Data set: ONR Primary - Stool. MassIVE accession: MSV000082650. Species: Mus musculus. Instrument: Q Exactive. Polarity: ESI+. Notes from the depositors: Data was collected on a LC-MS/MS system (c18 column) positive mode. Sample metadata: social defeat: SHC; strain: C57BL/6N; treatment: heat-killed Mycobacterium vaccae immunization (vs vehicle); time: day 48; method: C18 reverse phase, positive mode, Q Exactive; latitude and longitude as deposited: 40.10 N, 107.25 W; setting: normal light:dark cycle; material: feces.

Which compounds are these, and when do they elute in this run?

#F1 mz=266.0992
71.061 = 66 C3H7N2+, 77.006 = 73 C2H5OS+, 118.032 = 1000 C4H8NOS+, 147.059 = 937 C5H11N2OS+, 150.004 = 66 C4H8NOS2+, 195.062 = 110 C6H15N2OS2+, 237.072 = 88 C8H17N2O2S2+, 266.099 = 483 C9H20N3O2S2+ (precursor)
-> Likely formula C9H19N3O2S2 ([M+H]+, ion C9H20N3O2S2+). Class: Carboxylic acids and derivatives. It comes off at 2.6 min.
Ranked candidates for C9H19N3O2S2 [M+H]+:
  CC(=O)NCCSSCCNC(=O)CCN (in silico) 0.21
  not listed 0.79

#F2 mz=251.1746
50.971 = 35, 55.055 = 188 C4H7+, 83.049 = 49 C5H7O+, 84.081 = 49 C5H10N+, 101.060 = 252 C5H9O2+, 110.873 = 36, 131.086 = 39 C10H11+, 133.913 = 40, 150.128 = 41 C10H16N+, 151.123 = 472 C9H15N2+, 187.110 = 72, 223.144 = 49 C12H19N2O2+, 233.092 = 81, 251.176 = 1000 C14H23N2O2+ (precursor)
-> Ion formula C14H23N2O2+; adduct and structure open. It comes off at 2.5 min.

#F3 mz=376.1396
70.066 = 78 C4H8N+, 84.081 = 144 C5H10N+, 105.993 = 59, 253.086 = 279 C16H13O3+, 255.101 = 292 C16H15O3+, 270.112 = 72 C16H16NO3+, 295.096 = 1000 C18H15O4+, 297.114 = 92, 312.123 = 378 C18H18NO4+, 313.106 = 421 C18H17O5+, 323.092 = 95 C19H15O5+, 330.133 = 566 C18H20NO5+, 359.115 = 244, 376.144 = 227
-> Ion formula C19H22NO7+; adduct and structure open. It comes off at 2.4 min.

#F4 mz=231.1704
55.055 = 133 C4H7+, 72.081 = 1000 C4H10N+, 86.097 = 229 C5H12N+, 143.086 = 65, 185.132 = 196
-> Tentative: ValylIsoleucine (C11H22N2O3, [M+H]+), CCC(C)C(NC(=O)C(N)C(C)C)C(=O)O, or a close isomer. (Organic acids and derivatives > Carboxylic acids and derivatives). It comes off at 2.7 min.

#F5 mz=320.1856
55.018 = 14 C3H3O+, 55.055 = 31 C4H7+, 70.065 = 21 C4H8N+, 84.081 = 97 C5H10N+, 95.060 = 18, 101.060 = 80 C5H9O2+, 110.072 = 17, 128.123 = 20, 220.133 = 294 C13H18NO2+, 302.148 = 15, 303.136 = 17, 320.186 = 1000 C18H26NO4+ (precursor)
-> Ion formula C18H26NO4+; adduct and structure open. It comes off at 2.6 min.

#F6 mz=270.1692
72.045 = 334 C3H6NO+, 83.049 = 47 C5H7O+, 100.039 = 1000 C4H6NO2+, 110.060 = 42 C6H8NO+, 252.159 = 645 C14H22NO3+, 270.169 = 462 C14H24NO4+ (precursor)
-> Likely formula C14H23NO4 ([M+H]+, ion C14H24NO4+). It comes off at 3.1 min.

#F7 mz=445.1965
70.065 = 281 C4H8N+, 72.081 = 713 C4H10N+, 84.081 = 119 C5H10N+, 86.096 = 111 C5H12N+, 98.060 = 120 C5H8NO+, 115.087 = 89 C5H11N2O+, 157.184 = 63, 266.857 = 57, 297.075 = 719 C17H13O5+, 311.091 = 84 C18H15O5+, 314.077 = 297 C17H14O6+•, 357.098 = 1000 C19H17O7+, 363.162 = 68, 390.120 = 78, 428.170 = 430 C23H26NO7+, 445.196 = 717 C23H29N2O7+ (precursor)
-> Precursor ion composition C23H29N2O7+; no structure assigned. It comes off at 2.8 min.

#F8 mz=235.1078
67.054 = 54 C5H7+, 81.070 = 83 C6H9+, 84.080 = 56 C5H10N+, 93.070 = 69 C7H9+, 101.066 = 66, 119.085 = 71 C9H11+, 120.081 = 102 C8H10N+, 123.080 = 66 C8H11O+, 125.060 = 55 C7H9O2+, 135.080 = 70 C9H11O+, 147.092 = 127 C9H11N2+, 171.116 = 107, 175.112 = 93, 191.081 = 767 C10H11N2O2+, 217.097 = 854 C12H13N2O2+, 217.122 = 284, 235.108 = 1000 C12H15N2O3+ (precursor)
-> Likely formula C12H14N2O3 ([M+H]+, ion C12H15N2O3+). It comes off at 2.9 min.
Ranked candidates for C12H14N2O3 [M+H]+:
  4-(2-hydroxyethyl)-6,7-dimethyl-1H-quinoxaline-2,3-dione, Cc1cc2[nH]c(=O)c(=O)n(CCO)c2cc1C 0.29
  not listed 0.71

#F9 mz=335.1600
55.055 = 17 C4H7+, 70.065 = 16 C4H8N+, 79.870 = 15, 83.049 = 15 C5H7O+, 84.081 = 91 C5H10N+, 87.001 = 14, 101.060 = 52 C5H9O2+, 135.055 = 19 C7H7N2O+, 141.995 = 14, 142.140 = 17, 191.119 = 26 C11H15N2O+, 197.145 = 15, 235.108 = 287 C12H15N2O3+, 236.035 = 20, 249.122 = 20, 271.108 = 20 C15H15N2O3+, 287.102 = 15 C15H15N2O4+, 289.156 = 21 C16H21N2O3+, 291.169 = 94 C16H23N2O3+, 317.109 = 20, 335.160 = 1000 C17H23N2O5+ (precursor)
-> Likely formula C17H22N2O5 ([M+H]+, ion C17H23N2O5+). It comes off at 2.4 min.

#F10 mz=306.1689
55.055 = 48 C4H7+, 70.065 = 67 C4H8N+, 84.081 = 73 C5H10N+, 101.060 = 81 C5H9O2+, 188.107 = 84 C12H14NO+, 206.118 = 259 C12H16NO2+, 226.887 = 43, 241.043 = 41, 246.124 = 151 C15H18O3+•, 271.190 = 39, 306.170 = 1000 C17H24NO4+ (precursor)
-> Ion formula C17H24NO4+; adduct and structure open. It comes off at 2.5 min.

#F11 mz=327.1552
61.910 = 46, 84.081 = 217 C5H10N+, 95.061 = 46 C5H7N2+, 122.060 = 45 C7H8NO+, 153.071 = 42 C12H9+, 178.122 = 194 C11H16NO+, 199.893 = 48, 222.112 = 380 C12H16NO3+, 224.128 = 248 C12H18NO3+, 249.123 = 267 C13H17N2O3+, 250.107 = 877 C13H16NO4+, 264.123 = 354 C14H18NO4+, 267.133 = 258 C13H19N2O4+, 274.107 = 248 C15H16NO4+, 281.153 = 220, 292.117 = 1000 C15H18NO5+, 293.122 = 71, 309.147 = 46
-> Best formula C15H22N2O6 as [M+H]+; not identified further. It comes off at 2.8 min.

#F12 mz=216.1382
173.084 = 46, 188.107 = 175 C12H14NO+, 201.115 = 945 C13H15NO+•, 216.138 = 1000 C14H18NO+ (precursor)
-> Ion formula C14H18NO+; adduct and structure open. It comes off at 3.1 min.

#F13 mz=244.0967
181.064 = 102 C13H9O+, 198.091 = 789 C13H12NO+, 244.096 = 1000 C14H14NO3+ (precursor)
-> Likely formula C14H13NO3 ([M+H]+, ion C14H14NO3+). It comes off at 2.6 min.

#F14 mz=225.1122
55.061 = 45, 84.081 = 244, 91.054 = 144 C7H7+, 119.085 = 1000 C9H11+, 133.101 = 95 C10H13+, 137.096 = 338 C9H13O+, 147.080 = 71 C10H11O+, 161.096 = 330 C11H13O+, 165.091 = 315 C10H13O2+, 179.107 = 269 C11H15O2+, 189.092 = 78 C12H13O2+
-> Best formula C12H16O4 as [M+H]+; not identified further. It comes off at 2.7 min.

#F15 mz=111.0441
55.018 = 17 C3H3O+, 55.055 = 196 C4H7+, 65.039 = 25 C5H5+, 70.942 = 50, 82.065 = 17, 83.049 = 142 C5H7O+, 83.061 = 24, 88.952 = 8, 93.045 = 8, 93.070 = 13, 111.044 = 1000 C6H7O2+ (precursor)
-> Ion formula C6H7O2+; adduct and structure open. It comes off at 2.2 min.

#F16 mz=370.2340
95.060 = 74 C5H7N2+, 110.071 = 572 C5H8N3+, 112.087 = 47 C5H10N3+, 156.077 = 227 C6H10N3O2+, 324.228 = 244 C17H30N3O3+, 326.243 = 25, 370.234 = 1000 C18H32N3O5+ (precursor)
-> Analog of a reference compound (CCCCCCCCCCCC(=O)NC(Cc1c[nH]cn1)C(=O)O); mass difference +31.9898, +O2. Formula C18H31N3O5, [M+H]+. Most simply two more oxygens, position undetermined. The formula is firmer than the structure. It comes off at 2.5 min.

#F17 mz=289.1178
70.065 = 85 C4H8N+, 84.081 = 126 C5H10N+, 87.044 = 67 C4H7O2+, 103.873 = 57, 120.045 = 64 C7H6NO+, 130.066 = 73 C9H8N+, 146.061 = 75 C9H8NO+, 168.080 = 99 C12H10N+, 170.096 = 738 C12H12N+, 180.081 = 232 C13H10N+, 188.071 = 303 C11H10NO2+, 198.090 = 95 C13H12NO+, 210.091 = 92 C14H12NO+, 216.102 = 1000 C13H14NO2+, 217.105 = 109, 226.087 = 109 C14H12NO2+, 266.035 = 98, 272.092 = 527 C15H14NO4+, 289.119 = 469 C15H17N2O4+ (precursor)
-> Ion formula C15H17N2O4+; adduct and structure open. Class: Harmala alkaloids. It comes off at 2.3 min.

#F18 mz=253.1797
69.070 = 302 C5H9+, 81.070 = 656 C6H9+, 95.086 = 1000 C7H11+, 101.060 = 337 C5H9O2+, 107.085 = 256 C8H11+, 109.101 = 340 C8H13+, 110.072 = 135, 115.075 = 119 C6H11O2+, 119.086 = 121 C9H11+, 121.101 = 310 C9H13+, 123.117 = 288 C9H15+, 125.060 = 200 C7H9O2+, 129.055 = 144 C6H9O3+, 133.102 = 134 C10H13+, 135.117 = 418 C10H15+, 147.117 = 254 C11H15+, 175.148 = 363 C13H19+, 177.128 = 245 C12H17O+, 193.159 = 396 C13H21O+, 195.138 = 315 C12H19O2+, 235.169 = 502 C15H23O2+, 253.181 = 881 C15H25O3+ (precursor)
-> Likely formula C15H24O3 ([M+H]+, ion C15H25O3+). It comes off at 2.6 min.
